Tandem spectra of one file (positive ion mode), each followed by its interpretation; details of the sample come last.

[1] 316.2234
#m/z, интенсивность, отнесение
86.097, 1000, C5H12N+
104.071, 33, 
185.165, 499, C10H21N2O+
199.181, 216, C11H23N2O+
203.139, 61, C9H19N2O3+
213.160, 158, C11H21N2O2+
217.155, 55, C10H21N2O3+ (loss of C5H9NO)
227.176, 61, C12H23N2O2+ (loss of C3H7NO2)
Ion C15H30N3O4+, likely [M+H]+ of C15H29N3O4; structure open. Class: Polypeptides. tR 198 s.

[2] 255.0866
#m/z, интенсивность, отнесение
121.065, 22, 
149.060, 197, C9H9O2+
167.071, 1000, C9H11O3+ (loss of C3H4O3)
177.055, 825, C10H9O3+ (loss of C2H6O3)
195.064, 22, 
196.097, 20, 
205.050, 107, C11H9O4+ (loss of CH6O2)
223.060, 206, C11H11O5+ (loss of CH4O)
237.076, 352, C12H13O5+ (loss of H2O)
255.086, 80, C12H15O6+ (precursor)
Ion C12H15O6+, likely [M+H]+ of C12H14O6; structure open. tR 196 s.
Chance of each structure for C12H14O6 [M+H]+: COC(=O)C1=COC(O)C2C(C(=O)OC)=CCC12 (in silico): 0.08; COC(=O)C1=COC(=O)C2C1C(C)C(=O)C2(C)O: 0.06; dimethyl 2,5-dioxobicyclo[2.2.2]octane-1,4-dicarboxylate, COC(=O)C12CCC(C(=O)OC)(CC1=O)C(=O)C2: 0.05; COC1=C(OC)C(=O)C(CCC(=O)O)=C(C)C1=O: 0.04; not listed: 0.77

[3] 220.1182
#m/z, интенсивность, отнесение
79.054, 237, C6H7+
97.065, 194, C6H9O+
99.081, 222, C6H11O+
101.060, 405, C5H9O2+
107.049, 344, C7H7O+
109.065, 272, C7H9O+
111.044, 582, C6H7O2+
115.076, 197, C6H11O2+
125.060, 574, C7H9O2+ (loss of C2H9NO3)
127.075, 529, C7H11O2+ (loss of C2H7NO3)
135.044, 346, C8H7O2+ (loss of CH11NO3)
139.112, 253, 
143.070, 256, C7H11O3+ (loss of C2H7NO2)
153.055, 1000, C8H9O3+ (loss of CH9NO2)
167.107, 263, 
171.065, 455, C8H11O4+ (loss of CH7NO)
185.081, 426, C9H13O4+ (loss of H2O + NH3)
185.117, 207, 
Ion C9H18NO5+, likely [M+NH4]+ of C9H14O5; structure open. tR 201 s.

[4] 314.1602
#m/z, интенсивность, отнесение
75.044, 139, C3H7O2+
81.070, 27, C6H9+
84.045, 255, C4H6NO+
89.060, 43, 
91.054, 40, C7H7+
93.070, 672, C7H9+
102.055, 181, C4H8NO2+
103.075, 66, 
111.081, 106, C7H11O+
121.101, 497, 
130.050, 441, C5H8NO3+
133.086, 35, 
139.112, 38, C9H15O+
148.061, 1000, C5H10NO4+ (*NC(CCC(=O)O)C(=O)O)
149.096, 41, C10H13O+
167.107, 21, C10H15O2+ (*CC=C(C)CCC=C(C)C(=O)O)
297.191, 28, 
314.160, 111, C15H24NO6+ (precursor)
[M+H]+ of C15H23NO6; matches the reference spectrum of CC(=CCNC(CCC(=O)O)C(=O)O)CCC=C(C)C(=O)O. tR 212 s.

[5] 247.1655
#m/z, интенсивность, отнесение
84.045, 63, C4H6NO+
86.097, 440, C5H12N+
101.071, 37, 
146.118, 1000, C7H16NO2+
169.134, 41, C9H17N2O+ (loss of C2H6O3)
187.144, 244, C9H19N2O2+ (loss of C2H4O2)
215.139, 32, 
229.155, 52, C11H21N2O3+ (loss of H2O)
247.166, 168, C11H23N2O4+ (precursor)
Ion C11H23N2O4+, likely [M+H]+ of C11H22N2O4; structure open. Class: Carboxylic acids and derivatives. tR 197 s.
Chance of each structure for C11H22N2O4 [M+H]+: CCC(C)C(NC(=O)C(N)C(C)O)C(=O)OC (in silico): 0.07; COC(=O)C(CC(C)C)NC(=O)C(N)C(C)O (in silico): 0.06; not listed: 0.87

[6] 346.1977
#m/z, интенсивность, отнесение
86.097, 1000, C5H12N+
98.060, 103, C5H8NO+
102.055, 186, C4H8NO2+
116.071, 96, C5H10NO2+
127.086, 98, C6H11N2O+
132.102, 228, C6H14NO2+
142.087, 118, C7H12NO2+
155.082, 123, C7H11N2O2+
157.134, 186, C8H17N2O+
162.076, 198, C6H12NO4+
169.097, 529, C8H13N2O2+
187.108, 993, C8H15N2O3+
197.092, 361, C9H13N2O3+
199.181, 201, C11H23N2O+
201.124, 301, C9H17N2O3+
215.104, 245, C9H15N2O4+
215.139, 434, C10H19N2O3+
328.187, 157, C15H26N3O5+ (loss of H2O)
Ion C15H28N3O6+, likely [M+H]+ of C15H27N3O6; structure open. tR 199 s.

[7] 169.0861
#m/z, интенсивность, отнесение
79.054, 54, C6H7+ (loss of C3H6O3)
81.070, 143, C6H9+ (loss of C3H4O3)
85.065, 103, C5H9O+ (loss of C4H4O2)
93.070, 47, C7H9+ (loss of C2H4O3)
95.049, 89, C6H7O+ (loss of C3H6O2)
95.086, 74, C7H11+ (loss of C2H2O3)
99.081, 172, C6H11O+ (loss of C3H2O2)
107.086, 29, 
109.065, 623, C7H9O+ (loss of C2H4O2)
111.044, 1000, C6H7O2+ (loss of C3H6O)
123.044, 30, 
123.081, 591, 
125.108, 44, 
127.075, 648, C7H11O2+ (loss of C2H2O)
137.060, 60, C8H9O2+ (loss of CH4O)
141.091, 84, C8H13O2+ (loss of CO)
151.076, 282, C9H11O2+ (loss of H2O)
169.087, 775, C9H13O3+ (precursor)
Composition C9H13O3+; not identified further. tR 214 s.

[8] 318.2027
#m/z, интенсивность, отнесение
83.061, 27, 
84.045, 50, C4H6NO+
86.097, 546, C5H12N+
100.076, 128, C5H10NO+
101.071, 154, C4H9N2O+
110.060, 29, 
115.076, 76, C6H11O2+
127.087, 55, C6H11N2O+
145.097, 840, C6H13N2O2+
146.118, 1000, C7H16NO2+
155.082, 30, 
157.134, 36, 
173.092, 427, C7H13N2O3+
197.130, 28, 
217.155, 95, C10H21N2O3+
247.166, 40, 
300.193, 28, 
318.206, 168, C14H28N3O5+ (precursor)
Ion C14H28N3O5+, likely [M+H]+ of C14H27N3O5; structure open. Class: Polypeptides. tR 213 s.

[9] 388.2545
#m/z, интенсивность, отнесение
86.097, 62, 
87.044, 37, 
89.060, 1000, C4H9O2+ (*CCOCCO)
133.086, 677, 
177.112, 172, C8H17O4+ (*CCOCCOCCOCCO)
199.181, 22, 
221.138, 23, 
283.176, 36, 
327.202, 30, 
371.228, 260, C16H35O9+ (loss of NH3)
C16H34O9, seen as [M+NH4]+; assigned to Octaethylene glycol, OCCOCCOCCOCCOCCOCCOCCOCCO. Class: Organooxygen compounds. tR 203 s.
Chance of each structure for C16H34O9 [M+NH4]+: Octaethylene glycol, OCCOCCOCCOCCOCCOCCOCCOCCO: 0.91; not listed: 0.09

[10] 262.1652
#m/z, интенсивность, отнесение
81.070, 171, C6H9+
97.065, 245, C6H9O+
101.060, 331, C5H9O2+
109.065, 496, C7H9O+
121.101, 208, 
123.081, 570, 
124.076, 196, 
141.091, 274, C8H13O2+
155.107, 190, C9H15O2+
163.112, 236, C11H15O+ (loss of CH9NO4)
167.070, 165, C9H11O3+ (loss of C3H13NO2)
169.086, 1000, C9H13O3+ (loss of C3H11NO2)
184.097, 324, C9H14NO3+ (loss of C3H10O2)
189.074, 172, 
202.107, 786, C9H16NO4+ (loss of C3H8O)
209.117, 264, C12H17O3+ (loss of 2 H2O + NH3)
227.093, 162, 
227.128, 418, C12H19O4+ (loss of H2O + NH3)
Composition C12H24NO5+; not identified further. tR 206 s.

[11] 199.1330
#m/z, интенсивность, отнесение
93.070, 63, C7H9+
101.060, 267, C5H9O2+ (loss of C6H10O)
105.070, 25, 
121.101, 388, 
123.080, 1000, 
145.101, 23, 
Composition C11H19O3+; not identified further. tR 197 s.

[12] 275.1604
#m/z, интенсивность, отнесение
84.045, 261, C4H6NO+
86.097, 1000, C5H12N+
130.050, 98, C5H8NO3+
146.118, 804, C7H16NO2+
184.133, 53, C10H18NO2+ (loss of C2H5NO3)
198.113, 64, C10H16NO3+ (loss of C2H7NO2)
212.128, 69, C11H18NO3+ (loss of CH5NO2)
258.134, 142, C12H20NO5+ (loss of NH3)
275.161, 122, C12H23N2O5+ (precursor)
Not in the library, but it fragments like gamma-Glutamylleucine (CC(C)CC(NC(=O)CCC(N)C(=O)O)C(=O)O) offset by +14.0157 = +CH2. Ion C12H23N2O5+, neutral C12H22N2O5. Most simply one more CH2 (methylated form or homolog), position undetermined. tR 213 s.

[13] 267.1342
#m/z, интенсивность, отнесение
87.055, 29, 
120.081, 772, C8H10N+
121.065, 30, C8H9O+
131.049, 24, C9H7O+
162.092, 41, 
163.075, 38, C10H11O2+
180.102, 1000, C10H14NO2+ (loss of C3H5NO2)
207.113, 284, C11H15N2O2+ (loss of C2H4O2)
235.109, 23, C12H15N2O3+ (loss of CH4O)
249.125, 34, 
267.136, 130, C13H19N2O4+ (precursor)
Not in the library, but it fragments like 3-hydroxypentanoyl phenylalanine (CCC(O)CC(=O)NC(Cc1ccccc1)C(=O)O) offset by +0.9952 = +N -CH. Likely C13H18N2O4, observed as [M+H]+. The formula is firmer than the structure. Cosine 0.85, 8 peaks. tR 205 s.

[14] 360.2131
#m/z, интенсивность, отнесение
84.045, 189, C4H6NO+
86.097, 849, C5H12N+
102.055, 89, C4H8NO2+
116.071, 552, C5H10NO2+
144.066, 356, C6H10NO3+
157.134, 157, C8H17N2O+
158.081, 85, C7H12NO3+
176.092, 1000, C7H14NO4+
185.129, 77, C9H17N2O2+
197.129, 166, C10H17N2O2+
201.124, 275, C9H17N2O3+
215.103, 109, C9H15N2O4+
229.119, 352, C10H17N2O4+
229.155, 354, C11H21N2O3+
243.134, 106, C11H19N2O4+
247.130, 279, C10H19N2O5+
257.150, 135, C12H21N2O4+
325.129, 68, 
Ion C16H30N3O6+, likely [M+H]+ of C16H29N3O6; structure open. tR 204 s.

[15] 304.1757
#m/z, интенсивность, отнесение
101.060, 479, C5H9O2+
103.039, 351, C4H7O3+
109.065, 373, C7H9O+
111.044, 303, C6H7O2+
121.101, 345, 
123.080, 279, 
125.060, 196, C7H9O2+
127.075, 1000, C7H11O2+
139.112, 531, C9H15O+
165.091, 401, C10H13O2+
167.107, 447, C10H15O2+
169.086, 753, C9H13O3+
185.118, 606, C10H17O3+
205.122, 198, C13H17O2+ (loss of CH9NO4)
251.128, 329, C14H19O4+ (loss of 2 H2O + NH3)
269.102, 176, 
269.138, 392, C14H21O5+ (loss of H2O + NH3)
287.149, 259, C14H23O6+ (loss of NH3)
Ion C14H26NO6+, likely [M+NH4]+ of C14H22O6; structure open. tR 215 s.

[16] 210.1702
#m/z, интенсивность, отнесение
99.081, 46, C6H11O+
115.076, 34, 
117.055, 87, 
117.091, 1000, C6H13O2+ (loss of C3H11NO2)
150.091, 26, 
175.133, 100, C9H19O3+ (loss of H2O + NH3)
192.101, 33, 
193.144, 385, C9H21O4+ (loss of NH3)
Ion C9H24NO4+, likely [M+NH4]+ of C9H20O4; structure open. Class: Organooxygen compounds. tR 195 s.
Chance of each structure for C9H20O4 [M+NH4]+: 1-[2-(2-hydroxypropoxy)propoxy]propan-2-ol, CC(O)COCC(C)OCC(C)O: 0.12; 3-[3-(3-hydroxypropoxy)propoxy]propan-1-ol, OCCCOCCCOCCCO: 0.08; not listed: 0.80

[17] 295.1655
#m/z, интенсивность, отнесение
119.049, 41, C8H7O+
120.081, 35, 
136.076, 417, C8H10NO+
137.060, 123, C8H9O2+
147.044, 50, C9H7O2+
179.070, 494, C10H11O3+
196.097, 1000, C10H14NO3+ (loss of C5H9NO)
201.074, 20, 
235.145, 29, 
251.096, 21, 
277.076, 83, 
295.165, 101, C15H23N2O4+ (precursor)
Ion C15H23N2O4+, likely [M+H]+ of C15H22N2O4; structure open. Class: Carboxylic acids and derivatives. tR 202 s.
Chance of each structure for C15H22N2O4 [M+H]+: COC(=O)C(Cc1ccc(O)cc1)NC(=O)C(N)C(C)C: 0.18; not listed: 0.82

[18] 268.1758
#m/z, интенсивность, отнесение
75.044, 44, C3H7O2+
87.044, 1000, C4H7O2+
89.060, 51, C4H9O2+
99.044, 59, C5H7O2+
117.055, 38, 
131.071, 242, C6H11O3+
141.055, 39, 
169.049, 54, 
187.060, 29, 
201.076, 38, 
208.097, 55, 
219.123, 258, C10H19O5+ (loss of CH7NO)
222.113, 26, 
236.091, 54, 
236.149, 60, C10H22NO5+ (loss of CH4O)
237.134, 41, C10H21O6+ (loss of CH5N)
250.108, 69, 
250.146, 29, 
Ion C11H26NO6+, likely [M+NH4]+ of C11H22O6; structure open. tR 208 s.
Chance of each structure for C11H22O6 [M+NH4]+: methyl 3-[2-[2-(2-methoxyethoxy)ethoxy]ethoxy]propanoate, COCCOCCOCCOCCC(=O)OC: 0.12; not listed: 0.88

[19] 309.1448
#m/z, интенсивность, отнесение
84.045, 353, C4H6NO+
86.097, 26, 
98.060, 659, C5H8NO+
116.071, 194, C5H10NO2+
120.081, 920, C8H10N+
144.066, 208, C6H10NO3+
162.076, 193, C6H12NO4+
166.087, 454, C9H12NO2+
186.092, 56, C12H12NO+
231.113, 292, C13H15N2O2+ (loss of C2H6O3)
245.129, 349, C14H17N2O2+ (loss of CH2O2 + H2O)
246.113, 26, 
249.124, 21, 
259.109, 41, C14H15N2O3+ (loss of CH6O2)
277.118, 253, C14H17N2O4+ (loss of CH4O)
291.134, 1000, C15H19N2O4+ (loss of H2O)
292.118, 33, 
309.141, 192, 
Ion C15H21N2O5+, likely [M+H]+ of C15H20N2O5; structure open. Class: Carboxylic acids and derivatives. tR 195 s.

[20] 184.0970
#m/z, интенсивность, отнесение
81.070, 27, 
96.081, 58, C6H10N+ (loss of C3H4O3)
106.065, 34, 
107.049, 22, 
110.060, 697, C6H8NO+ (loss of C3H6O2)
124.076, 764, C7H10NO+ (loss of C2H4O2)
125.060, 23, 
134.060, 34, 
142.086, 24, 
152.071, 1000, C8H10NO2+ (loss of CH4O)
156.102, 35, 
166.086, 125, C9H12NO2+ (loss of H2O)
184.097, 470, C9H14NO3+ (precursor)
Ion C9H14NO3+, likely [M+H]+ of C9H13NO3; structure open. tR 211 s.

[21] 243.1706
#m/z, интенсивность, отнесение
86.097, 226, C5H12N+
97.065, 50, C6H9O+
109.065, 26, 
123.081, 31, 
125.060, 27, 
130.086, 1000, C6H12NO2+
137.060, 36, 
139.075, 34, 
146.118, 41, C7H16NO2+ (loss of C5H7NO)
151.076, 26, 
165.055, 32, 
165.091, 28, 
167.070, 42, 
179.071, 30, 
185.081, 56, 
207.102, 35, 
211.060, 30, 
243.171, 281, C12H23N2O3+ (precursor)
Ion C12H23N2O3+, likely [M+H]+ of C12H22N2O3; structure open. Class: Carboxylic acids and derivatives. tR 210 s.

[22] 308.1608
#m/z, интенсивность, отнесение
83.061, 606, C4H7N2+
84.045, 297, C4H6NO+
86.097, 22, 
101.060, 29, 
101.071, 66, C4H9N2O+
120.081, 882, C8H10N+
121.065, 25, 
129.055, 40, 
163.076, 49, C10H11O2+
177.103, 33, 
180.102, 674, C10H14NO2+
186.092, 99, C12H12NO+
223.097, 32, 
230.129, 208, C13H16N3O+ (loss of C2H6O3)
231.113, 705, C13H15N2O2+ (loss of C2H7NO2)
259.108, 71, C14H15N2O3+ (loss of CH7NO)
290.150, 1000, C15H20N3O3+ (loss of H2O)
291.134, 338, C15H19N2O4+ (loss of NH3)
Ion C15H22N3O4+, likely [M+H]+ of C15H21N3O4; structure open. Class: Carboxylic acids and derivatives. tR 209 s.
Chance of each structure for C15H21N3O4 [M+H]+: COC(=O)C(Cc1ccccc1)NC(=O)C(N)CCC(N)=O (in silico): 0.21; not listed: 0.79

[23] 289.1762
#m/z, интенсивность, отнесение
84.045, 137, C4H6NO+
86.097, 430, C5H12N+
116.071, 228, C5H10NO2+
144.066, 371, C6H10NO3+
146.118, 25, 
147.121, 23, 
158.081, 102, C7H12NO3+
159.066, 62, C7H11O4+
176.092, 1000, C7H14NO4+
229.155, 32, 
271.108, 50, 
289.180, 92, 
Ion C13H25N2O5+, likely [M+H]+ of C13H24N2O5; structure open. tR 207 s.

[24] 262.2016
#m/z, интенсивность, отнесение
101.060, 138, C5H9O2+
121.101, 83, 
123.080, 1000, 
163.112, 44, C11H15O+ (loss of C2H13NO3)
169.086, 23, 
181.122, 180, C11H17O2+ (loss of C2H11NO2)
199.133, 176, C11H19O3+ (loss of C2H9NO)
217.144, 78, C11H21O4+ (loss of C2H7N)
Composition C13H28NO4+; not identified further. tR 197 s.

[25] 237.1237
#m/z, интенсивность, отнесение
102.091, 25, 
120.081, 1000, C8H10N+
121.065, 31, 
131.049, 21, 
155.070, 28, 
163.075, 33, 
177.103, 304, C10H13N2O+ (loss of C2H4O2)
180.102, 550, C10H14NO2+ (loss of C2H3NO)
205.098, 21, 
237.128, 41, 
Composition C12H17N2O3+; not identified further. Class: Carboxylic acids and derivatives. tR 209 s.

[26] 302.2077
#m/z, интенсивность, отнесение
81.070, 158, C6H9+
86.097, 250, C5H12N+
99.044, 49, C5H7O2+
99.080, 65, C6H11O+
109.065, 143, C7H9O+
132.102, 394, C6H14NO2+
141.091, 215, C8H13O2+
143.118, 1000, C7H15N2O+
157.134, 79, C8H17N2O+
171.113, 885, C8H15N2O2+
203.139, 493, C9H19N2O3+ (loss of C5H9NO)
221.080, 45, 
239.070, 55, 
239.092, 36, 
249.113, 43, 
267.087, 38, 
267.123, 48, 
302.209, 75, C14H28N3O4+ (precursor)
Ion C14H28N3O4+, likely [M+H]+ of C14H27N3O4; structure open. tR 196 s.
Chance of each structure for C14H27N3O4 [M+H]+: Ala-Val-Leu, CC(C)CC(NC(=O)C(NC(=O)C(C)N)C(C)C)C(=O)O: 0.09; Ala-Val-Ile, CCC(C)C(NC(=O)C(NC(=O)C(C)N)C(C)C)C(=O)O: 0.06; not listed: 0.85

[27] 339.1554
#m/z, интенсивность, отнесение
84.045, 175, C4H6NO+
98.060, 691, C5H8NO+
116.071, 126, C5H10NO2+
119.049, 30, 
120.081, 29, 
136.076, 424, C8H10NO+
137.060, 68, C8H9O2+
147.044, 25, 
179.070, 181, C10H11O3+
196.097, 266, C10H14NO3+
202.086, 45, C12H12NO2+
208.116, 41, 
247.108, 387, C13H15N2O3+ (loss of C3H8O3)
261.124, 577, C14H17N2O3+ (loss of C2H6O3)
275.105, 29, 
289.119, 34, 
307.129, 135, C15H19N2O5+ (loss of CH4O)
321.145, 1000, C16H21N2O5+ (loss of H2O)
Ion C16H23N2O6+, likely [M+H]+ of C16H22N2O6; structure open. Class: Carboxylic acids and derivatives. tR 208 s.

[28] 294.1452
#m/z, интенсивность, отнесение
87.056, 141, C3H7N2O+
91.054, 147, C7H7+
120.081, 630, C8H10N+
121.065, 210, C8H9O+
130.065, 94, C9H8N+
131.049, 108, C9H7O+
163.076, 171, C10H11O2+
172.076, 96, C11H10NO+
175.087, 613, C10H11N2O+
180.102, 445, C10H14NO2+
200.071, 1000, C12H10NO2+ (loss of C2H10N2O2)
217.097, 111, C12H13N2O2+ (loss of C2H7NO2)
228.065, 92, 
234.124, 216, C12H16N3O2+ (loss of C2H4O2)
235.108, 433, C12H15N2O3+ (loss of C2H5NO)
260.092, 573, 
262.108, 92, 
277.119, 220, C14H17N2O4+ (loss of NH3)
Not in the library, but it fragments like asparaginyl-phenylalanine (NC(=O)CC(N)C(=O)NC(Cc1ccccc1)C(=O)O) offset by +14.0157 = +CH2. So [M+H]+ of C14H19N3O4. Likely change: one more CH2 (methylated form or homolog). tR 203 s.

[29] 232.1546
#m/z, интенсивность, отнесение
95.086, 111, C7H11+
97.065, 305, C6H9O+
99.044, 46, C5H7O2+
101.060, 32, 
109.101, 514, C8H13+
111.081, 244, C7H11O+
123.081, 102, 
127.075, 49, C7H11O2+
137.096, 236, 
139.075, 1000, C8H11O2+ (loss of C3H11NO2)
140.071, 29, 
151.112, 57, C10H15O+ (loss of CH7NO3)
155.070, 46, C8H11O3+ (loss of C3H11NO)
168.066, 49, 
169.122, 53, C10H17O2+ (loss of CH5NO2)
179.107, 31, 
197.117, 272, C11H17O3+ (loss of H2O + NH3)
215.092, 35, 
Composition C11H22NO4+; not identified further. tR 211 s.

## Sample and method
Organism or sample type: Pseudo-nitzschia cuspidata
Mass spectrometer: Q Exactive
Sample metadata: treatment: jasmonic acid; method: Q Exactive
Title: 220420 PcuspJA EnvMetabOrbi
Keywords: Ocean
Repository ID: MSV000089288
